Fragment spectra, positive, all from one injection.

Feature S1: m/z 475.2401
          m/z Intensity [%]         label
     475.2401            94 C20H35N4O9+ precursor
     344.1458            24 C14H22N3O7+ (loss of C6H13NO2)
     245.0770            34  C9H13N2O6+
     217.0821            35  C8H13N2O5+
     215.1029            20  C9H15N2O4+
     132.1022            11   C6H14NO2+
     102.0555            31    C4H8NO2+
      86.0972            18     C5H12N+
      84.0451            17     C4H6NO+
      72.0816           100     C4H10N+
Likely formula C20H34N4O9 ([M+H]+, ion C20H35N4O9+). Observed at 69 s.
Possible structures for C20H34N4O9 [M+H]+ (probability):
CC(C)CC(NC(=O)C(CCC(=O)O)NC(=O)C(CC(=O)O)NC(=O)C(N)C(C)C)C(=O)O (in silico) (0.05)
CCC(C)C(NC(=O)C(CCC(=O)O)NC(=O)C(CC(=O)O)NC(=O)C(N)C(C)C)C(=O)O (in silico) (0.05)
something else (0.90)

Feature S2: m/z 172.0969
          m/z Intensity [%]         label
     172.0969             7 C8H14NO3+ precursor
     154.0863            10 C8H12NO2+ (loss of H2O)
     144.1019             5 C7H14NO2+ (loss of CO)
     102.0555           100 C4H8NO2+ (loss of C4H6O)
      74.0609            31 C3H8NO+ (loss of C5H6O2)
      71.0500            98 C4H7O+ (loss of C4H7NO2)
Likely formula C8H13NO3 ([M+H]+, ion C8H14NO3+). Observed at 54 s.
Possible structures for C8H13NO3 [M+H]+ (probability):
C4-homoserine lactone, CCCC(=O)NC1CCOC1=O (0.48)
CCCC(=O)N1CCC(O)C1=O (in silico) (0.06)
CCCC(=O)NC1C(=O)OC1C (in silico) (0.04)
N-[(2R)-1,4-dioxobutan-2-yl]butanamide, CCCC(=O)NC(C=O)CC=O (0.04)
something else (0.38)

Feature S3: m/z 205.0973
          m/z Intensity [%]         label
     188.0707           100 C11H10NO2+ (loss of NH3)
     170.0602             5 C11H8NO+ (loss of H2O + NH3)
     159.0917             9 C10H11N2+ (loss of CH2O2)
     146.0601            77 C9H8NO+ (loss of C2H5NO)
     144.0809            14 C10H10N+ (loss of CH3NO2)
     132.0809             6 C9H10N+ (loss of C2H3NO2)
     118.0654            12 C8H8N+ (loss of C3H5NO2)
[M+H]+ of Tryptophan (C11H12N2O2); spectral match. NC(Cc1c[nH]c2ccccc12)C(=O)O Could also be O=C(O)CNCc1c[nH]c2ccccc12. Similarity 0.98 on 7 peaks. Observed at 56 s.

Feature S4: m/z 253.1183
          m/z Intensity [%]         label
     253.1183            18 C12H17N2O4+ precursor
     207.1129            26 C11H15N2O2+ (loss of CH2O2)
     166.0865            99 C9H12NO2+ (loss of C3H5NO2)
     162.0914             4 C10H12NO+ (loss of C2H5NO3)
     120.0811           100 C8H10N+ (loss of C4H7NO4)
      87.0557             4 C3H7N2O+ (loss of C9H10O3)
      60.0454            67 C2H6NO+ (loss of C10H11NO3)
[M+H]+ of C12H16N2O4: Ser-phe, NC(CO)C(=O)NC(Cc1ccccc1)C(=O)O, or an isomer much like it. Observed at 59 s.
Possible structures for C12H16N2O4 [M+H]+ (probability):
Ser-phe, NC(CO)C(=O)NC(Cc1ccccc1)C(=O)O (0.94)
something else (0.06)

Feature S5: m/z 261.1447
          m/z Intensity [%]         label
     261.1471            10 C11H21N2O5+ precursor
     243.1341            37 C11H19N2O4+ (loss of H2O)
     198.1127             7 C10H16NO3+ (loss of CH5NO2)
     197.1286            68 C10H17N2O2+ (loss of CH2O2 + H2O)
     132.1021            63 C6H14NO2+ (loss of C5H7NO3)
     130.0502             7 C5H8NO3+ (loss of C6H13NO2)
     129.0660            16 C5H9N2O2+ (loss of C6H12O3)
     102.0554            14 C4H8NO2+ (loss of C7H13NO3)
      86.0971           100 C5H12N+ (loss of C6H9NO5)
      84.0451            71 C4H6NO+ (loss of C7H15NO4)
Likely formula C11H20N2O5 ([M+H]+, ion C11H21N2O5+). Observed at 61 s.
Possible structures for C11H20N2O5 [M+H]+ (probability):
glutamylisoleucine, CCC(C)C(NC(=O)C(N)CCC(=O)O)C(=O)O (0.43)
Glu-Leu, CC(C)CC(NC(=O)C(N)CCC(=O)O)C(=O)O (0.03)
gamma-Glu-Ile, CCC(C)C(NC(=O)CCC(N)C(=O)O)C(=O)O (0.03)
something else (0.51)

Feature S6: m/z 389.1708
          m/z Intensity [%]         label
     389.1697           100 C20H25N2O6+ precursor
     343.1654            44 C19H23N2O4+ (loss of CH2O2)
     229.1187            26 C10H17N2O4+ (loss of C10H8O2)
     208.0969            28 C11H14NO3+ (loss of C9H11NO3)
     201.1233            67 C9H17N2O3+ (loss of C11H8O3)
     191.0705            22 C11H11O3+ (loss of C9H14N2O3)
     162.0915            47   C10H12NO+
     161.0923            26  C6H13N2O3+
     147.0805            35    C10H11O+
      86.0971            29     C5H12N+
Likely formula C20H24N2O6 ([M+H]+, ion C20H25N2O6+). Observed at 55 s.

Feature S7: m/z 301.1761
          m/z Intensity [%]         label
     301.1761            60 C14H25N2O5+ precursor
     255.1703            20 C13H23N2O3+ (loss of CH2O2)
     156.1021           100 C8H14NO2+ (loss of C6H11NO3)
     142.0865            97 C7H12NO2+ (loss of C7H13NO3)
     128.1073            12 C7H14NO+ (loss of C7H11NO4)
     114.0918             8 C6H12NO+ (loss of C8H13NO4)
     110.0969            10 C7H12N+ (loss of C7H13NO5)
      96.0812             4     C6H10N+
Likely formula C14H24N2O5 ([M+H]+, ion C14H25N2O5+). Observed at 66 s.

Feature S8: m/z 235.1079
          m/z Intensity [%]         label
     235.1084            42 C12H15N2O3+ precursor
     211.9406             9
     207.1129            49 C11H15N2O2+ (loss of CO)
     193.9297             8
     189.1026             8 C11H13N2O+ (loss of CH2O2)
     162.0915            18 C10H12NO+ (loss of C2H3NO2)
     144.0812             8 C10H10N+ (loss of C2H5NO3)
     120.0811           100 C8H10N+ (loss of C4H5NO3)
      87.0560             9 C3H7N2O+ (loss of C9H8O2)
      60.0454            18 C2H6NO+ (loss of C10H9NO2)
Ion formula C12H15N2O3+; adduct and structure open. Likely class: Carboxylic acids and derivatives. Observed at 62 s.

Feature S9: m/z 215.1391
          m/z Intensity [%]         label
     215.1389            43 C10H19N2O3+ precursor
     197.1284            48 C10H17N2O2+ (loss of H2O)
     187.1442             7 C9H19N2O2+ (loss of CO)
     169.1337           100 C9H17N2O+ (loss of CH2O2)
     152.1073             8 C9H14NO+ (loss of CH5NO2)
     141.1388            15 C8H17N2+ (loss of C2H2O3)
     141.1024            44 C7H13N2O+ (loss of C3H6O2)
      86.0971            27 C5H12N+ (loss of C5H7NO3)
      70.0661            23 C4H8N+ (loss of C6H11NO3)
      58.0661            10 C3H8N+ (loss of C7H11NO3)
Likely formula C10H18N2O3 ([M+H]+, ion C10H19N2O3+). Observed at 53 s.
Possible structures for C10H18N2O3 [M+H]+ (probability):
CC(C)CC1NC(=O)C(C(C)O)NC1=O (0.23)
3-butan-2-yl-6-(1-hydroxyethyl)piperazine-2,5-dione, CCC(C)C1NC(=O)C(C(C)O)NC1=O (in silico) (0.10)
CC(C)CC1NC(C(C)C(=O)O)NC1=O (0.03)
something else (0.64)

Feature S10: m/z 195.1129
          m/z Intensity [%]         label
     195.1129           100 C10H15N2O2+ precursor
      98.0606            17 C5H8NO+ (loss of C5H7NO)
      70.0660            45 C4H8N+ (loss of C6H7NO2)
Ion formula C10H15N2O2+; adduct and structure open. May be an in-source fragment. Observed at 53 s.

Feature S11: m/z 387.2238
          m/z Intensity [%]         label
     387.2239            61 C17H31N4O6+ precursor
     288.1555            30 C12H22N3O5+ (loss of C5H9NO)
     199.1077            16 C9H15N2O3+ (loss of C8H16N2O3)
     197.1286            13 C10H17N2O2+ (loss of C7H14N2O4)
     191.1026            18 C7H15N2O4+ (loss of C10H16N2O2)
     171.1129            15  C8H15N2O2+
     169.1338            13   C9H17N2O+
      74.0609             9     C3H8NO+
      72.0816            16     C4H10N+
      70.0660           100      C4H8N+
Likely formula C17H30N4O6 ([M+H]+, ion C17H31N4O6+). Observed at 50 s.
Possible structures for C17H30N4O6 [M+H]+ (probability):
CC(NC(=O)C(NC(=O)C1CCCN1C(=O)C(N)C(C)C)C(C)O)C(=O)O (in silico) (0.18)
something else (0.82)

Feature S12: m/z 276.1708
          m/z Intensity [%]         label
     276.1707            92 C15H22N3O2+ precursor
     259.1442           100 C15H19N2O2+ (loss of NH3)
     231.1491            21 C14H19N2O+ (loss of CH3NO)
     186.1277            10 C13H16N+ (loss of C2H6N2O2)
     175.0868            29 C10H11N2O+ (loss of C5H11NO)
     129.1023             8 C6H13N2O+ (loss of C9H9NO)
     120.0810            29 C8H10N+ (loss of C7H12N2O2)
     112.0761            10 C6H10NO+ (loss of C9H12N2O)
      91.0548            26 C7H7+ (loss of C8H15N3O2)
      84.0815            29 C5H10N+ (loss of C10H12N2O2)
Likely formula C15H21N3O2 ([M+H]+, ion C15H22N3O2+). Observed at 49 s.
Possible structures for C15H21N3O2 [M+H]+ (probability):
3-(4-aminobutyl)-6-benzylpiperazine-2,5-dione, NCCCCC1NC(=O)C(Cc2ccccc2)NC1=O (0.17)
CC(C)(N)CC1NC(=O)C(Cc2ccccc2)NC1=O (in silico) (0.05)
something else (0.78)

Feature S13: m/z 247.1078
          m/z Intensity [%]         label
     247.1077            95 C13H15N2O3+ precursor
     201.1022           100 C12H13N2O+ (loss of CH2O2)
     175.0867             6 C10H11N2O+ (loss of C3H4O2)
     160.0757             9 C10H10NO+ (loss of C3H5NO2)
     158.0601            57 C10H8NO+ (loss of C3H7NO2)
     130.0652            11 C9H8N+ (loss of C4H7NO3)
     114.0553             4 C5H8NO2+ (loss of C8H7NO)
     102.0555            10 C4H8NO2+ (loss of C9H7NO)
Ion formula C13H15N2O3+; adduct and structure open. Likely class: Carboxylic acids and derivatives. Observed at 56 s.

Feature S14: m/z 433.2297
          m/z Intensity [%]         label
     433.2286            23 C18H33N4O8+ precursor
     328.1868            29 C15H26N3O5+ (loss of C3H7NO3)
     229.1183            35 C10H17N2O4+
     215.1029             7  C9H15N2O4+
     205.1185            44  C8H17N2O4+
     201.1239            19  C9H17N2O3+
     187.1078            25  C8H15N2O3+
     183.1133             8  C9H15N2O2+
      86.0972            76     C5H12N+
      72.0817           100     C4H10N+
Likely formula C18H32N4O8 ([M+H]+, ion C18H33N4O8+). Likely class: Polypeptides. Observed at 59 s.

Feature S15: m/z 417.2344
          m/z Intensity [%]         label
     417.2329             8 C18H33N4O7+ precursor
     217.1184           100  C9H17N2O4+
     213.1599            12 C11H21N2O2+
     205.0818             7  C7H13N2O5+
     201.1232             4  C9H17N2O3+
     185.1650            17  C10H21N2O+
     173.1285            22  C8H17N2O2+
      86.0971            38     C5H12N+
      72.0816            29     C4H10N+
      70.0660            83      C4H8N+
Likely formula C18H32N4O7 ([M+H]+, ion C18H33N4O7+). Observed at 63 s.
Possible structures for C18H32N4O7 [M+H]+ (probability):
CC(C)C(N)C(=O)NC(C(=O)N1CCCC1C(=O)NC(C(=O)O)C(C)O)C(C)O (in silico) (0.15)
something else (0.85)

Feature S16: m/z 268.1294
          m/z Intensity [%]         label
     268.1292            55 C12H18N3O4+ precursor
     222.1239            14 C11H16N3O2+ (loss of CH2O2)
     156.0770            49 C6H10N3O2+ (loss of C6H8O2)
     110.0717           100 C5H8N3+ (loss of C7H10O4)
      95.0610             5 C5H7N2+ (loss of C7H11NO4)
      86.0972             7 C5H12N+ (loss of C7H6N2O4)
      57.0709            24       C4H9+
Likely formula C12H17N3O4 ([M+H]+, ion C12H18N3O4+). Likely class: Carboxylic acids and derivatives. Observed at 66 s.

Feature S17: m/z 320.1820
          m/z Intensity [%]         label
     320.1794             4 C13H26N3O6+ precursor
     302.1709            15 C13H24N3O5+ (loss of H2O)
     201.1234            31 C9H17N2O3+ (loss of C4H9NO3)
     173.1286           100 C8H17N2O2+ (loss of C5H9NO4)
     128.1072            11 C7H14NO+ (loss of C6H12N2O5)
     120.0660             6   C4H10NO3+
      87.0560             9    C3H7N2O+
      86.0971            51     C5H12N+
      60.0453            11     C2H6NO+
Likely formula C13H25N3O6 ([M+H]+, ion C13H26N3O6+). Observed at 57 s.
Possible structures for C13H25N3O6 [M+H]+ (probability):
Ser-Ile-Thr, CCC(C)C(NC(=O)C(N)CO)C(=O)NC(C(=O)O)C(C)O (0.43)
Ser-Leu-Thr, CC(C)CC(NC(=O)C(N)CO)C(=O)NC(C(=O)O)C(C)O (0.07)
something else (0.50)

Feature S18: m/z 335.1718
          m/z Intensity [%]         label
     335.1714            58 C16H23N4O4+ precursor
     289.1660            12 C15H21N4O2+ (loss of CH2O2)
     204.0771            13 C10H10N3O2+ (loss of C6H13NO2)
     176.0820           100 C9H10N3O+ (loss of C7H13NO3)
     152.1072            12 C9H14NO+ (loss of C7H9N3O3)
     148.0870             7 C8H10N3+ (loss of C8H13NO4)
     110.0718             5     C5H8N3+
Ion formula C16H23N4O4+; adduct and structure open. Observed at 65 s.

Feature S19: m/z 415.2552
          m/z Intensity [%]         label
     217.1184           100 C9H17N2O4+ (loss of C10H18N2O2)
     171.1493            10   C9H19N2O+
      72.0816            25     C4H10N+
      70.0660            73      C4H8N+
Likely formula C19H34N4O6 ([M+H]+, ion C19H35N4O6+). Observed at 54 s.
Possible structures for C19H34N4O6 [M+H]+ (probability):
CC(C)C(N)C(=O)NC(C(=O)N1CCCC1C(=O)NC(C(=O)O)C(C)O)C(C)C (in silico) (0.20)
something else (0.80)

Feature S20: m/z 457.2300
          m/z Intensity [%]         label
     229.1530            22
     229.1185           100 C10H17N2O4+
     211.1076             6 C10H15N2O3+
     183.1129            71  C9H15N2O2+
     118.0866            40   C5H12NO2+
     116.0710            24   C5H10NO2+
      86.0971            11     C5H12N+
      84.0451            28     C4H6NO+
      72.0816            37     C4H10N+
Ion formula C20H33N4O8+; adduct and structure open. Observed at 58 s.

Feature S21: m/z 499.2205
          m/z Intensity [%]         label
     499.2196           100 C20H36N4NaO7S+ precursor
     435.2217            67 C19H32N4NaO6+ (loss of CH4OS)
     391.1952            18 C17H28N4NaO5+ (loss of C3H8O2S)
     386.1353             6 C14H25N3NaO6S+ (loss of C6H11NO)
     322.1373            29 C13H21N3NaO5+ (loss of C7H15NO2S)
     278.1113            25 C11H17N3NaO4+
     249.1221             8 C11H18N2NaO3+
     225.0845             7 C8H14N2NaO4+
     181.0581             9 C6H10N2NaO3+
     138.0529             5  C5H9NNaO2+
Likely formula C20H36N4O7S ([M+Na]+, ion C20H36N4NaO7S+). Observed at 67 s.

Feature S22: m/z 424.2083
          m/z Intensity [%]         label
     424.2094            12 C20H30N3O7+ precursor
     277.1548            32 C15H21N2O3+ (loss of C5H9NO4)
     261.1441             8 C11H21N2O5+ (loss of C9H9NO2)
     249.1598            40 C14H21N2O2+ (loss of C6H9NO5)
     148.0607             8   C5H10NO4+
     136.0758           100    C8H10NO+
      86.0971            39     C5H12N+
Likely formula C20H29N3O7 ([M+H]+, ion C20H30N3O7+). Observed at 61 s.
Possible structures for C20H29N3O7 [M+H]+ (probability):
Tyr-Leu-Glu, CC(C)CC(NC(=O)C(N)Cc1ccc(O)cc1)C(=O)NC(CCC(=O)O)C(=O)O (0.49)
Tyr-Ile-Glu, CCC(C)C(NC(=O)C(N)Cc1ccc(O)cc1)C(=O)NC(CCC(=O)O)C(=O)O (0.05)
something else (0.46)

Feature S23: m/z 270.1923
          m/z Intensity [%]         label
     270.1924           100 C12H24N5O2+ precursor
     253.1656            11 C12H21N4O2+ (loss of NH3)
     211.1441            85 C11H19N2O2+ (loss of CH5N3)
     183.1493            30 C10H19N2O+ (loss of C2H5N3O)
     166.1226             5 C10H16NO+ (loss of C2H8N4O)
      98.0605            10 C5H8NO+ (loss of C7H16N4O)
Likely formula C12H23N5O2 ([M+H]+, ion C12H24N5O2+). Observed at 52 s.
Possible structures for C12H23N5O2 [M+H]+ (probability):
cyclo(L-Leu-Arg), CC(C)CC1NC(=O)C(CCCNC(=N)N)NC1=O (0.44)
CCC(C)C1NC(=O)C(CCCNC(=N)N)NC1=O (in silico) (0.07)
something else (0.49)

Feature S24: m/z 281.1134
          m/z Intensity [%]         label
     281.1136            24 C13H17N2O5+ precursor
     235.1077            37 C12H15N2O3+ (loss of CH2O2)
     189.1029             5
     166.0863            39 C9H12NO2+ (loss of C4H5NO3)
     120.0811           100 C8H10N+ (loss of C5H7NO5)
      88.0400             4 C3H6NO2+ (loss of C10H11NO3)
      74.0244            12
      72.0817             6
      70.0296            26     C3H4NO+
[M+H]+ of C13H16N2O5. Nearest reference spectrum Asp-Phe, NC(CC(=O)O)C(O)=NC(Cc1ccccc1)C(=O)O; the fit is partial, so an isomer is as likely. Observed at 61 s.

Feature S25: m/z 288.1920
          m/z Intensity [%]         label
     288.1920            73 C13H26N3O4+ precursor
     270.1816            10 C13H24N3O3+ (loss of H2O)
     242.1866             5 C12H24N3O2+ (loss of CH2O2)
     175.1078            32 C7H15N2O3+ (loss of C6H11NO)
     157.0975            13 C7H13N2O2+ (loss of C6H13NO2)
     132.1023            11 C6H14NO2+ (loss of C7H12N2O2)
     129.1025           100 C6H13N2O+ (loss of C7H13NO3)
     112.0758             5 C6H10NO+ (loss of C7H16N2O3)
      86.0972            51     C5H12N+
      84.0815            93     C5H10N+
Likely formula C13H25N3O4 ([M+H]+, ion C13H26N3O4+). Likely class: Carboxylic acids and derivatives. Observed at 59 s.
Possible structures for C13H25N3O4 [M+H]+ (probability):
CC(C)CC(NC(=O)C(CCCCN)NC=O)C(=O)O (in silico) (0.08)
[(2S)-2-formamidohexanoyl] (2S)-2,6-diaminohexanoate, CCCCC(NC=O)C(=O)OC(=O)C(N)CCCCN (0.04)
CCC(C)C(NC(=O)C(CCCCN)NC=O)C(=O)O (in silico) (0.04)
something else (0.84)

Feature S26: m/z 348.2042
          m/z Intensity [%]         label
     348.2026           100 C17H26N5O3+ precursor
     331.1752             6
     289.1548            24 C16H21N2O3+ (loss of CH5N3)
     251.1370            15
     146.0965             7    C10H12N+
     141.1023            10   C7H13N2O+
     138.0527            11
      98.0969            13     C6H12N+
      96.0814            34     C6H10N+
      70.0660            15      C4H8N+
Ion formula C17H26N5O3+; adduct and structure open. Observed at 66 s.

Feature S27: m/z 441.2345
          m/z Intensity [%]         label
     441.2347            27 C20H33N4O7+ precursor
     245.1133            96 C10H17N2O5+ (loss of C10H16N2O2)
     197.1285             4 C10H17N2O2+
     169.1337            16   C9H17N2O+
      70.0660           100      C4H8N+
Likely formula C20H32N4O7 ([M+H]+, ion C20H33N4O7+). Likely class: Polypeptides. Observed at 51 s.
Possible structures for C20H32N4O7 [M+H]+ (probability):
CC(C)C(NC(=O)C1CCCN1)C(=O)N1CCCC1C(=O)NC(CCC(=O)O)C(=O)O (in silico) (0.16)
CC(C)C(N)C(=O)N1CCCC1C(=O)N1CCCC1C(=O)NC(CCC(=O)O)C(=O)O (in silico) (0.03)
something else (0.81)

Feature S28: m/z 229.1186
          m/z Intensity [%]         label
     229.1183             4 C10H17N2O4+ precursor
     183.1129            22 C9H15N2O2+ (loss of CH2O2)
     118.0866            11 C5H12NO2+ (loss of C5H5NO2)
     116.0710           100 C5H10NO2+ (loss of C5H7NO2)
      86.0971            61 C5H12N+ (loss of C5H5NO4)
      84.0451            16 C4H6NO+ (loss of C6H11NO3)
      72.0816            19 C4H10N+ (loss of C6H7NO4)
      70.0660            34 C4H8N+ (loss of C6H9NO4)
Likely formula C10H16N2O4 ([M+H]+, ion C10H17N2O4+). Observed at 60 s.
Possible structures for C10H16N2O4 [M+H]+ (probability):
Pyroglutamylvaline, CC(C)C(NC(=O)C1CCC(=O)N1)C(=O)O (0.24)
Hydroxyprolyl-Proline, O=C(O)C1CCCN1C(=O)C1CC(O)CN1 (0.03)
CC(C)C(N)C(=O)N1C(=O)CCC1C(=O)O (0.03)
something else (0.70)

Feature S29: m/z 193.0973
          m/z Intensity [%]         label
     193.0973            20 C10H13N2O2+ precursor
     165.1024           100 C9H13N2O+ (loss of CO)
     137.1075            15 C8H13N2+ (loss of C2O2)
     114.0554            13 C5H8NO2+ (loss of C5H5N)
Ion formula C10H13N2O2+; adduct and structure open. Observed at 49 s.
Possible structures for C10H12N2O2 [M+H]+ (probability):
O=C1C2CCCN2C(=O)C2=CCCN12 (in silico) (0.11)
something else (0.89)

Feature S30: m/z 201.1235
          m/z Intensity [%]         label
     201.1234            77 C9H17N2O3+ precursor
     183.1131            24 C9H15N2O2+ (loss of H2O)
     173.1286            61 C8H17N2O2+ (loss of CO)
     156.1022            10 C8H14NO2+ (loss of CH3NO)
     153.1024            22 C8H13N2O+ (loss of CH4O2)
     128.1071            29 C7H14NO+ (loss of C2H3NO2)
     114.0920            12 C6H12NO+ (loss of C3H5NO2)
      87.0561            11 C3H7N2O+ (loss of C6H10O2)
      86.0972           100 C5H12N+ (loss of C4H5NO3)
      60.0453            38 C2H6NO+ (loss of C7H11NO2)
Ion formula C9H17N2O3+; adduct and structure open. May be an in-source fragment. Observed at 51 s.

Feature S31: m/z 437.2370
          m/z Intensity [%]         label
     437.2379           100 C19H34N4NaO6+ precursor
     419.2281             5 C19H32N4NaO5+ (loss of H2O)
     414.1561             1
     375.2361            19 C18H32N4NaO3+ (loss of CH2O3)
     352.1559             1
     336.1895            24 C15H27N3NaO4+ (loss of C4H7NO2)
     239.1360            13 C7H19N4O5+ (loss of C12H15NaO)
     138.0527             7  C5H9NNaO2+
      72.0814             3     C4H10N+
      70.0659             6      C4H8N+
Likely formula C19H34N4O6 ([M+Na]+, ion C19H34N4NaO6+). Observed at 55 s.
Possible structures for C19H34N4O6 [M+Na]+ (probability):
CC(C)C(N)C(=O)NC(C(=O)N1CCCC1C(=O)NC(C(=O)O)C(C)O)C(C)C (in silico) (0.19)
something else (0.81)

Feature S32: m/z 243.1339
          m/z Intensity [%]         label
     243.1340           100 C11H19N2O4+ precursor
     226.1632            13
     225.1234             5 C11H17N2O3+ (loss of H2O)
     197.1285            85 C10H17N2O2+ (loss of CH2O2)
     151.1230            26 C9H15N2+ (loss of C2H4O4)
     141.0660             4 C6H9N2O2+ (loss of C5H10O2)
     129.0661             6 C5H9N2O2+ (loss of C6H10O2)
      98.0969             4 C6H12N+ (loss of C5H7NO4)
      86.0971             5 C5H12N+ (loss of C6H7NO4)
      83.0611            11 C4H7N2+ (loss of C7H12O4)
Likely formula C11H18N2O4 ([M+H]+, ion C11H19N2O4+). Likely class: Carboxylic acids and derivatives. Observed at 52 s.
Possible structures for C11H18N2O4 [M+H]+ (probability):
CC(C)CC(NC(CCC#N)C(=O)O)C(=O)O (in silico) (0.11)
CC(C)CC(NC1=NC(C(=O)O)CC1)C(=O)O (in silico) (0.03)
something else (0.86)

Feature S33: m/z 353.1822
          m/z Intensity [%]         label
     353.1821            44 C16H25N4O5+ precursor
     309.1923            36 C15H25N4O3+ (loss of CO2)
     307.1766            70 C15H23N4O3+ (loss of CH2O2)
     261.1716            11 C14H21N4O+ (loss of C2H4O4)
     178.0976           100 C9H12N3O+ (loss of C7H13NO4)
     161.0711            44 C9H9N2O+ (loss of C7H16N2O4)
     150.1028            19    C8H12N3+
     148.0870            34    C8H10N3+
     133.0762            16     C8H9N2+
     119.0608            13     C7H7N2+
Likely formula C16H24N4O5 ([M+H]+, ion C16H25N4O5+). Observed at 57 s.

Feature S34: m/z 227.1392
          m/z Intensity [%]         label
     227.1392           100 C11H19N2O3+ precursor
     209.1287            31 C11H17N2O2+ (loss of H2O)
     181.1337            64 C10H17N2O+ (loss of CH2O2)
     154.1229            10 C9H16NO+ (loss of C2H3NO2)
     153.1388            32 C9H17N2+ (loss of C2H2O3)
     125.0713            16 C6H9N2O+ (loss of C5H10O2)
     114.0555            25 C5H8NO2+ (loss of C6H11NO)
     113.0714            16 C5H9N2O+ (loss of C6H10O2)
      86.0972            67 C5H12N+ (loss of C6H7NO3)
      86.0608            10 C4H8NO+ (loss of C7H11NO2)
Likely formula C11H18N2O3 ([M+H]+, ion C11H19N2O3+). Observed at 67 s.
Possible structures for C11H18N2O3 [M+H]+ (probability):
CC(C)CC1NC(=O)C2C(O)CCN2C1=O (0.27)
cyclo(L-Leu-L-4-Hyp), CC(C)CC1NC(=O)C2CC(O)CN2C1=O (0.12)
cyclo(2-Hydroxy-Pro-Leu), CC(C)CC1NC(=O)C2(O)CCCN2C1=O (0.09)
CCC(C)C1NC(=O)C2C(O)CCN2C1=O (0.06)
CC(C)CC1N=C(O)C2CCC(O)N2C1=O (0.06)
something else (0.40)

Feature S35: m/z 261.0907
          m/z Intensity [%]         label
     261.0907            17 C10H17N2O4S+ precursor
     215.1182            19
     213.0869            61 C9H13N2O4+ (loss of CH4S)
     167.0817           100 C8H11N2O2+ (loss of C2H6O2S)
     158.0602            15
     150.0585            90 C5H12NO2S+ (piece *NC(CCSC)C(=O)O)
     133.0319            32 C5H9O2S+ (piece *C(CCSC)C(=O)O)
     104.0534            44 C4H10NS+ (loss of C6H7NO4)
      84.0451            99 C4H6NO+ (piece *C1CCC(=O)N1)
      56.0504            26
PyroGlu-Met, C10H16N2O4S, [M+H]+, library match (level 2). SMILES CSCCC(NC(=O)C1CCC(=O)N1)C(=O)O A positional isomer or stereoisomer could give the same spectrum. Observed at 60 s.

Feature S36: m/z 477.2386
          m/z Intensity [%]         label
     477.2382            25 C20H37N4O7S+ precursor
     249.0904            37 C9H17N2O4S+
     229.1548           100 C11H21N2O3+
     214.0533            26  C9H12NO3S+
     157.0974            16  C7H13N2O2+
     151.0630            31   C8H9NO2+•
     150.0551            27    C8H8NO2+
      74.0609            16     C3H8NO+
      70.0660            69      C4H8N+
      69.0344            25      C4H5O+
Ion formula C20H37N4O7S+; adduct and structure open. Observed at 67 s.

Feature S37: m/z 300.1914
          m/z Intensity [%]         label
     283.1753             4
     185.1286            11 C9H17N2O2+ (loss of C5H9NO2)
     157.1337            32 C8H17N2O+ (loss of C6H9NO3)
     116.0710           100 C5H10NO2+ (loss of C9H16N2O2)
      89.0603             6
      86.0971            45     C5H12N+
      70.0660            21      C4H8N+
Likely formula C14H25N3O4 ([M+H]+, ion C14H26N3O4+). Observed at 67 s.
Possible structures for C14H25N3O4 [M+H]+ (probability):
Ala-Ile-Pro, CCC(C)C(NC(=O)C(C)N)C(=O)N1CCCC1C(=O)O (0.11)
Ala-Leu-Pro, CC(C)CC(NC(=O)C(C)N)C(=O)N1CCCC1C(=O)O (0.09)
something else (0.80)

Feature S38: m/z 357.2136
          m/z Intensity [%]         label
     242.1499             6 C11H20N3O3+ (loss of C5H9NO2)
     224.1389             5 C11H18N3O2+ (loss of C5H11NO3)
     214.1550            11 C10H20N3O2+ (loss of C6H9NO3)
     197.1287             9 C10H17N2O2+ (loss of C6H12N2O3)
     196.1443             9 C10H18N3O+ (loss of C6H11NO4)
     187.1078           100 C8H15N2O3+ (loss of C8H14N2O2)
     143.1180            16   C7H15N2O+
     116.0711            21   C5H10NO2+
      86.0972            18     C5H12N+
      70.0660            72      C4H8N+
Likely formula C16H28N4O5 ([M+H]+, ion C16H29N4O5+). Observed at 66 s.
Possible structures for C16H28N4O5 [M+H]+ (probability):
Gln-Ile-Pro, CCC(C)C(NC(=O)C(N)CCC(N)=O)C(=O)N1CCCC1C(=O)O (0.14)
Gln-Leu-Pro, CC(C)CC(NC(=O)C(N)CCC(N)=O)C(=O)N1CCCC1C(=O)O (0.08)
something else (0.78)

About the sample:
Source: Pseudomonas aeruginosa
Instrument: Q Exactive Focus
Preparation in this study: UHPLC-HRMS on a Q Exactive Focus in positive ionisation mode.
Sample metadata: strain: PA14; genotype: M1 mutant; method: UHPLC-HRMS Q Exactive Focus positive mode
Study: PA M1 PA14 dataset workshop material
